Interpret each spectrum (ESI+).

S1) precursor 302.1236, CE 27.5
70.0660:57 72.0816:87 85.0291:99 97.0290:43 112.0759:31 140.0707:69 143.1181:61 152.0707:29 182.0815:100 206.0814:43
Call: Ion C13H20NO7+, likely [M+H]+ of C13H19NO7; structure open. (p = 0.90).
Possible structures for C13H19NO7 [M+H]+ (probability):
  CCC1=C(C)C(=O)N(C2OC(CO)C(O)C(O)C2O)C1=O: 26%
  other: 74%
Peak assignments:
  70.0660: C4H8N+
  72.0816: C4H10N+
  85.0291: C4H5O2+
  97.0290: C5H5O2+
  112.0759: C6H10NO+ (loss of C7H10O6)
  140.0707: C7H10NO2+ (loss of C6H10O5)
  152.0707: C8H10NO2+ (loss of C5H10O5)
  182.0815: C9H12NO3+ (loss of C4H8O4)
  206.0814: C11H12NO3+ (loss of C2H8O4)

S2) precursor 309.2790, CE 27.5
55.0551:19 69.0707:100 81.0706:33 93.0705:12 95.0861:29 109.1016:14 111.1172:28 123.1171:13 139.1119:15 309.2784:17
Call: The ion is C20H37O2+. Class: Fatty Acyls. (p = 1.00).
Peak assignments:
  55.0551: C4H7+
  69.0707: C5H9+
  81.0706: C6H9+
  93.0705: C7H9+
  95.0861: C7H11+
  109.1016: C8H13+
  111.1172: C8H15+ (loss of C12H22O2)
  123.1171: C9H15+ (loss of C11H22O2)
  139.1119: C9H15O+ (loss of C11H22O)
  309.2784: precursor

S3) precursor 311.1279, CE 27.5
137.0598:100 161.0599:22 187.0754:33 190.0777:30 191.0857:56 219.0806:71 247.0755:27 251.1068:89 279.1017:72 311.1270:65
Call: The ion is C19H19O4+. (p = 1.00).
Peak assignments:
  137.0598: C8H9O2+ (loss of C11H10O2)
  161.0599: C10H9O2+ (loss of C9H10O2)
  187.0754: C12H11O2+ (loss of C7H8O2)
  190.0777: C15H10+•
  191.0857: C15H11+ (loss of C4H8O4)
  219.0806: C16H11O+ (loss of C3H8O3)
  247.0755: C17H11O2+ (loss of C2H8O2)
  251.1068: C17H15O2+ (loss of C2H4O2)
  279.1017: C18H15O3+ (loss of CH4O)
  311.1270: precursor

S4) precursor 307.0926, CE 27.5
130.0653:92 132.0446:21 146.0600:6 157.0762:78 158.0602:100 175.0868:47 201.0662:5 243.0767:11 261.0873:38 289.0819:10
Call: Ion C14H15N2O6+, likely [M+H]+ of C14H14N2O6; structure open. (p = 0.98).
Peak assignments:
  130.0653: C9H8N+ (loss of C5H7NO6)
  132.0446: C8H6NO+ (loss of C6H9NO5)
  146.0600: C9H8NO+ (loss of C5H7NO5)
  157.0762: C10H9N2+ (loss of C4H6O6)
  158.0602: C10H8NO+ (loss of C4H7NO5)
  175.0868: C10H11N2O+ (loss of C4H4O5)
  201.0662: C11H9N2O2+ (loss of C3H6O4)
  243.0767: C13H11N2O3+ (loss of CH2O2 + H2O)
  261.0873: C13H13N2O4+ (loss of CH2O2)
  289.0819: C14H13N2O5+ (loss of H2O)

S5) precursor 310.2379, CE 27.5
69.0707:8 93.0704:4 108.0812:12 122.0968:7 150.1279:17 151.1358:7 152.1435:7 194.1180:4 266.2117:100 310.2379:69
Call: The ion is C18H32NO3+. (p = 0.93).
Peak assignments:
  69.0707: C5H9+
  93.0704: C7H9+
  108.0812: C7H10N+
  122.0968: C8H12N+ (loss of C10H20O3)
  150.1279: C10H16N+ (loss of C8H16O3)
  152.1435: C10H18N+ (loss of C8H14O3)
  266.2117: C16H28NO2+ (loss of C2H4O)
  310.2379: precursor

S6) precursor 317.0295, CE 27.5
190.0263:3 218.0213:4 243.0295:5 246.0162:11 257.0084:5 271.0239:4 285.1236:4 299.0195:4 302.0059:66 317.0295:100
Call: Ion C15H9O8+, likely [M+H]+ of C15H8O8; structure open. (p = 0.97).
Peak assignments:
  243.0295: C13H7O5+ (loss of C2H2O3)
  317.0295: precursor

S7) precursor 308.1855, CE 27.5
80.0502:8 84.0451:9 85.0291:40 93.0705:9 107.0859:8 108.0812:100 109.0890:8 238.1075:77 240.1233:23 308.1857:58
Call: The ion is C17H26NO4+. Class: Carboxylic acids and derivatives. (p = 0.99).
Peak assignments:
  80.0502: C5H6N+
  84.0451: C4H6NO+
  85.0291: C4H5O2+
  93.0705: C7H9+
  107.0859: C8H11+
  108.0812: C7H10N+
  238.1075: C12H16NO4+ (loss of C5H10)
  240.1233: C12H18NO4+ (loss of C5H8)
  308.1857: precursor

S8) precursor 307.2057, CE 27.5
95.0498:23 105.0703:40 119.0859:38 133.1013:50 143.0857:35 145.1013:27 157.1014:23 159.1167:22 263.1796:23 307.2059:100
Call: Tentative composition C22H27O+. (p = 0.81).
Peak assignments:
  95.0498: C6H7O+
  105.0703: C8H9+
  119.0859: C9H11+ (loss of C13H16O)
  133.1013: C10H13+ (loss of C12H14O)
  143.0857: C11H11+ (loss of C11H16O)
  145.1013: C11H13+ (loss of C11H14O)
  157.1014: C12H13+ (loss of C10H14O)
  159.1167: C12H15+ (loss of C10H12O)
  263.1796: C20H23+ (loss of C2H4O)
  307.2059: precursor

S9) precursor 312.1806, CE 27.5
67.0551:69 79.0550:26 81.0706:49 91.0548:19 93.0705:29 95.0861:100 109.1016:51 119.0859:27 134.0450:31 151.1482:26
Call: Ion C16H26NO5+, likely [M+H]+ of C16H25NO5; structure open. Class: Carboxylic acids and derivatives. (p = 0.96).
Peak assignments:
  67.0551: C5H7+
  79.0550: C6H7+
  81.0706: C6H9+
  91.0548: C7H7+
  93.0705: C7H9+
  95.0861: C7H11+
  109.1016: C8H13+
  119.0859: C9H11+ (loss of C7H15NO5)
  134.0450: C4H8NO4+ (loss of C12H18O)
  151.1482: C11H19+ (loss of C5H7NO5)

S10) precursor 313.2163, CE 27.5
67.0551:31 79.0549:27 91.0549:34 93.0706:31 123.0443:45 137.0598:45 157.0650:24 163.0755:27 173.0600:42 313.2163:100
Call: The ion is C21H29O2+. (p = 0.98).
Peak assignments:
  67.0551: C5H7+
  79.0549: C6H7+
  91.0549: C7H7+
  93.0706: C7H9+
  123.0443: C7H7O2+ (loss of C14H22)
  137.0598: C8H9O2+ (loss of C13H20)
  157.0650: C11H9O+ (loss of C10H20O)
  163.0755: C10H11O2+ (loss of C11H18)
  173.0600: C11H9O2+ (loss of C10H20)
  313.2163: precursor

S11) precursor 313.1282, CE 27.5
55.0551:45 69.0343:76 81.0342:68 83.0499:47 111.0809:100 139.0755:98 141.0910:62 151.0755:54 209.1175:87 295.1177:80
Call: The ion is C15H21O7+. (p = 0.99).
Peak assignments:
  55.0551: C4H7+
  69.0343: C4H5O+
  81.0342: C5H5O+
  83.0499: C5H7O+
  111.0809: C7H11O+
  139.0755: C8H11O2+ (loss of C7H10O5)
  141.0910: C8H13O2+ (loss of C7H8O5)
  151.0755: C9H11O2+ (loss of C6H10O5)
  209.1175: C12H17O3+ (loss of C3H4O4)
  295.1177: C15H19O6+ (loss of H2O)

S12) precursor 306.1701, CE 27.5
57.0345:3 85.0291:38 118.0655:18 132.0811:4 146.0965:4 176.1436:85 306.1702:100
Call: The ion is C17H24NO4+. (p = 0.99).
Peak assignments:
  85.0291: C4H5O2+
  118.0655: C8H8N+ (loss of C9H16O4)
  132.0811: C9H10N+ (loss of C8H14O4)
  146.0965: C10H12N+ (loss of C7H12O4)
  176.1436: C12H18N+ (loss of C5H6O4)
  306.1702: precursor

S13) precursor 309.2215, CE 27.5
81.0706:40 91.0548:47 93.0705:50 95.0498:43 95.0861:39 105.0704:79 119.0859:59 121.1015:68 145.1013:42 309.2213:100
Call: The ion is C22H29O+. (p = 0.97).
Peak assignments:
  81.0706: C6H9+
  91.0548: C7H7+
  93.0705: C7H9+
  95.0498: C6H7O+
  95.0861: C7H11+
  105.0704: C8H9+
  119.0859: C9H11+ (loss of C13H18O)
  121.1015: C9H13+ (loss of C13H16O)
  145.1013: C11H13+ (loss of C11H16O)
  309.2213: precursor

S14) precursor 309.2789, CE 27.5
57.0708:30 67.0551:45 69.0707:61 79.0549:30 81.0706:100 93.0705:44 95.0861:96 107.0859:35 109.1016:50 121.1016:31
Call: The ion is C20H37O2+. Class: Fatty Acyls. (p = 1.00).
Peak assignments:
  57.0708: C4H9+
  67.0551: C5H7+
  69.0707: C5H9+
  79.0549: C6H7+
  81.0706: C6H9+
  93.0705: C7H9+
  95.0861: C7H11+
  107.0859: C8H11+
  109.1016: C8H13+
  121.1016: C9H13+ (loss of C11H24O2)

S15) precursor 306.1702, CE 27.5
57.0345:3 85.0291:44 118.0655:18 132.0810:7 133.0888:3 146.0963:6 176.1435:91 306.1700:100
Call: The ion is C17H24NO4+. (p = 0.99).
Peak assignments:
  85.0291: C4H5O2+
  118.0655: C8H8N+ (loss of C9H16O4)
  132.0810: C9H10N+ (loss of C8H14O4)
  146.0963: C10H12N+ (loss of C7H12O4)
  176.1435: C12H18N+ (loss of C5H6O4)
  306.1700: precursor

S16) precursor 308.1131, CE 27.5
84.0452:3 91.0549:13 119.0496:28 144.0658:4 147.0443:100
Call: The ion is C15H18NO6+. (p = 0.99).
Peak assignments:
  91.0549: C7H7+
  119.0496: C8H7O+ (loss of C7H11NO5)
  144.0658: C6H10NO3+ (loss of C9H8O3)
  147.0443: C9H7O2+ (loss of C6H11NO4)

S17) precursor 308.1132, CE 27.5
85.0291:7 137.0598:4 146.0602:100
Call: The ion is C15H18NO6+. (p = 1.00).
Peak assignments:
  85.0291: C4H5O2+
  137.0598: C8H9O2+ (loss of C7H9NO4)
  146.0602: C9H8NO+ (loss of C6H10O5)

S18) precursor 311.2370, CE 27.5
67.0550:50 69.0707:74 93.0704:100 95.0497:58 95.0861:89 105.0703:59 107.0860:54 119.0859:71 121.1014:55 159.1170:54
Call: The ion is C22H31O+. (p = 0.99).
Possible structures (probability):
  Desogestrel, C#CC1(O)CCC2C3CCC4=CCCCC4C3C(=C)CC21CC as [M+H]+: 7%
  CC(C=CC=C(C)C1=CC2=C(C)CCCC2(C)CCC1)=CC=O as [M+H]+: 7%
  CC(C=CC=C(C)C1=CC2=C(CCC1)CCCC2(C)C)=CC=O as [M+H]+: 6%
  CC12Cc3cocc3CC1CCC1C2CCC2(C)C1CCC2(C)O as [M+H-H2O]+: 4%
  other: 76%
Peak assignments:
  67.0550: C5H7+
  69.0707: C5H9+
  93.0704: C7H9+
  95.0497: C6H7O+
  95.0861: C7H11+
  105.0703: C8H9+
  107.0860: C8H11+
  119.0859: C9H11+ (loss of C13H20O)
  121.1014: C9H13+ (loss of C13H18O)
  159.1170: C12H15+ (loss of C10H16O)

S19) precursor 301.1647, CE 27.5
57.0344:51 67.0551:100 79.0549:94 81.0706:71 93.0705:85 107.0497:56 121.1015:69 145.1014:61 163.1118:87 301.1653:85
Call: The ion is C15H25O6+. (p = 0.96).
Peak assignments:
  57.0344: C3H5O+
  67.0551: C5H7+
  79.0549: C6H7+
  81.0706: C6H9+
  93.0705: C7H9+
  107.0497: C7H7O+ (loss of C8H18O5)
  121.1015: C9H13+ (loss of C6H12O6)
  145.1014: C11H13+ (loss of C4H12O6)
  163.1118: C11H15O+ (loss of C4H10O5)
  301.1653: precursor

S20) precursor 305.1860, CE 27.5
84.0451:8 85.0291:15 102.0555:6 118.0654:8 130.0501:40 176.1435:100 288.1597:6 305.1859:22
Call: Ion C17H25N2O3+, likely [M+H]+ of C17H24N2O3; structure open. Class: Carboxylic acids and derivatives. (p = 0.86).
Possible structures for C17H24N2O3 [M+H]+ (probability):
  NC(CCC(=O)Nc1ccc(C2CCCCC2)cc1)C(=O)O (in silico): 13%
  other: 87%
Peak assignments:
  84.0451: C4H6NO+
  85.0291: C4H5O2+
  102.0555: C4H8NO2+
  118.0654: C8H8N+ (loss of C9H17NO3)
  130.0501: C5H8NO3+ (loss of C12H17N)
  176.1435: C12H18N+ (loss of C5H7NO3)
  288.1597: C17H22NO3+ (loss of NH3)
  305.1859: precursor

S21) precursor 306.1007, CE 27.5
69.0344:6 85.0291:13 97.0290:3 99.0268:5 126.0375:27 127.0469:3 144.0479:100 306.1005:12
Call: Ion C12H20NO6S+, likely [M+H]+ of C12H19NO6S; structure open. (p = 0.96).
Possible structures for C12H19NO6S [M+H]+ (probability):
  Cc1ncsc1CCOC1OC(CO)C(O)C(O)C1O (in silico): 21%
  Cc1csc(CCOC2OC(CO)C(O)C(O)C2O)n1: 3%
  other: 76%
Peak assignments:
  69.0344: C4H5O+
  85.0291: C4H5O2+
  99.0268: C5H7S+
  126.0375: C6H8NS+ (loss of C6H12O6)
  144.0479: C6H10NOS+ (loss of C6H10O5)
  306.1005: precursor

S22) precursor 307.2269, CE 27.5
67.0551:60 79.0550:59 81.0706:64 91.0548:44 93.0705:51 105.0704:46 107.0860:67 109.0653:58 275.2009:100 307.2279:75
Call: The ion is C19H31O3+. (p = 1.00).
Possible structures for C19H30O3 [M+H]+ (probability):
  CCC=CCC1C(=O)C=CC1CCCCCCCC(=O)OC: 10%
  other: 90%
Peak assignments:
  67.0551: C5H7+
  79.0550: C6H7+
  81.0706: C6H9+
  91.0548: C7H7+
  93.0705: C7H9+
  105.0704: C8H9+
  107.0860: C8H11+
  109.0653: C7H9O+ (loss of C12H22O2)
  275.2009: C18H27O2+ (loss of CH4O)
  307.2279: precursor

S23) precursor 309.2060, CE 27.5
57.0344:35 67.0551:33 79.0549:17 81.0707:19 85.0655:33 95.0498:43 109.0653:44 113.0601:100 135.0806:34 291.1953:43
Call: The ion is C18H29O4+. (p = 0.97).
Possible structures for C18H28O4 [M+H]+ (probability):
  9-L1-PhytoP (LMFA02030005), CCC1=C(C=CC(O)CCCCCCCC(=O)O)CCC1=O: 11%
  other: 89%
Peak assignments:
  57.0344: C3H5O+
  67.0551: C5H7+
  79.0549: C6H7+
  81.0707: C6H9+
  85.0655: C5H9O+
  95.0498: C6H7O+
  109.0653: C7H9O+
  113.0601: C6H9O2+ (loss of C12H20O2)
  135.0806: C9H11O+ (loss of C9H18O3)
  291.1953: C18H27O3+ (loss of H2O)

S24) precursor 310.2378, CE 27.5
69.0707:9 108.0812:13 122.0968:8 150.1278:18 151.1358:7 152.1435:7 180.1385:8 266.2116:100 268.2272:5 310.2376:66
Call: The ion is C18H32NO3+. (p = 0.93).
Peak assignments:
  69.0707: C5H9+
  108.0812: C7H10N+
  122.0968: C8H12N+ (loss of C10H20O3)
  150.1278: C10H16N+ (loss of C8H16O3)
  152.1435: C10H18N+ (loss of C8H14O3)
  180.1385: C11H18NO+ (loss of C7H14O2)
  266.2116: C16H28NO2+ (loss of C2H4O)
  268.2272: C16H30NO2+ (loss of C2H2O)
  310.2376: precursor

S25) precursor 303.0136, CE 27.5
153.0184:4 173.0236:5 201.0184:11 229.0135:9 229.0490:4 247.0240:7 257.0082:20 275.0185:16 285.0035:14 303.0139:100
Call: Putatively Ellagic acid (C14H6O8, [M+H]+): O=c1oc2c(O)c(O)cc3c(=O)oc4c(O)c(O)cc1c4c23. Belongs to Phenylpropanoids and polyketides / Tannins.
Peak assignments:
  247.0240: C12H7O6+ (loss of C2O2)
  275.0185: C13H7O7+ (loss of CO)
  303.0139: precursor

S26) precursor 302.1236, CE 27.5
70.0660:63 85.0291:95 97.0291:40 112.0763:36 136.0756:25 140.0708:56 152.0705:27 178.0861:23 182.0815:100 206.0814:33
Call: Ion C13H20NO7+, likely [M+H]+ of C13H19NO7; structure open. (p = 0.95).
Possible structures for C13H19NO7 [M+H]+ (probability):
  CCC1=C(C)C(=O)N(C2OC(CO)C(O)C(O)C2O)C1=O: 35%
  other: 65%
Peak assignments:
  70.0660: C4H8N+
  85.0291: C4H5O2+
  97.0291: C5H5O2+
  112.0763: C6H10NO+ (loss of C7H10O6)
  136.0756: C8H10NO+ (loss of C5H10O6)
  140.0708: C7H10NO2+ (loss of C6H10O5)
  152.0705: C8H10NO2+ (loss of C5H10O5)
  178.0861: C10H12NO2+ (loss of C3H8O5)
  182.0815: C9H12NO3+ (loss of C4H8O4)
  206.0814: C11H12NO3+ (loss of C2H8O4)

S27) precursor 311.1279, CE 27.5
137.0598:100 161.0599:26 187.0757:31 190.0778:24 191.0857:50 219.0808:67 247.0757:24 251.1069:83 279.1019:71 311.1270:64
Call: The ion is C19H19O4+. (p = 0.99).
Peak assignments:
  137.0598: C8H9O2+ (loss of C11H10O2)
  161.0599: C10H9O2+ (loss of C9H10O2)
  187.0757: C12H11O2+ (loss of C7H8O2)
  190.0778: C15H10+•
  191.0857: C15H11+ (loss of C4H8O4)
  219.0808: C16H11O+ (loss of C3H8O3)
  247.0757: C17H11O2+ (loss of C2H8O2)
  251.1069: C17H15O2+ (loss of C2H4O2)
  279.1019: C18H15O3+ (loss of CH4O)
  311.1270: precursor

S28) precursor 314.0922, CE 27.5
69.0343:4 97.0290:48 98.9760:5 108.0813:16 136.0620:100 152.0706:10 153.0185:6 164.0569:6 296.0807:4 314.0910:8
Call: Formula C11H15N5O4S, ion [M+H]+. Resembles 5'-Deoxy-5'-(methylsulfinyl)adenosine (CS(=O)CC1OC(n2cnc3c(N)ncnc32)C(O)C1O) but not peak for peak; possibly an isomer. Class: Nucleosides, nucleotides, and analogues > 5'-deoxyribonucleosides.
Peak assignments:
  69.0343: C4H5O+
  97.0290: C5H5O2+
  136.0620: C5H6N5+ (loss of C6H10O4S)
  152.0706: C8H10NO2+ (loss of C3H6N4O2S)
  164.0569: C6H6N5O+ (loss of C5H10O3S)
  314.0910: precursor

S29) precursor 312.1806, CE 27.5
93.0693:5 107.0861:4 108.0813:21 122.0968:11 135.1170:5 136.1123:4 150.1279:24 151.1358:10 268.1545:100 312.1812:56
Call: The ion is C16H26NO5+. (p = 0.96).
Peak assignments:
  93.0693: C7H9+
  108.0813: C7H10N+
  122.0968: C8H12N+ (loss of C8H14O5)
  135.1170: C10H15+ (loss of C6H11NO5)
  136.1123: C9H14N+ (loss of C7H12O5)
  150.1279: C10H16N+ (loss of C6H10O5)
  268.1545: C14H22NO4+ (loss of C2H4O)
  312.1812: precursor

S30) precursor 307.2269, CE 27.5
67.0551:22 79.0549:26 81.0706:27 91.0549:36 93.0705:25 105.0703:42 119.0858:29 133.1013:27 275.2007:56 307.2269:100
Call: The ion is C19H31O3+. (p = 1.00).
Possible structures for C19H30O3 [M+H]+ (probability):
  CCC=CCC1C(=O)C=CC1CCCCCCCC(=O)OC: 10%
  other: 90%
Peak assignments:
  67.0551: C5H7+
  79.0549: C6H7+
  81.0706: C6H9+
  91.0549: C7H7+
  93.0705: C7H9+
  105.0703: C8H9+
  119.0858: C9H11+ (loss of C10H20O3)
  133.1013: C10H13+ (loss of C9H18O3)
  275.2007: C18H27O2+ (loss of CH4O)
  307.2269: precursor

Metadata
Source given for the study: Toxicodendron succedaneum
MS platform: Q Exactive
Project: Reference metabolome of Toxicodendron succedaneum, several tissues, redundant spectra removed
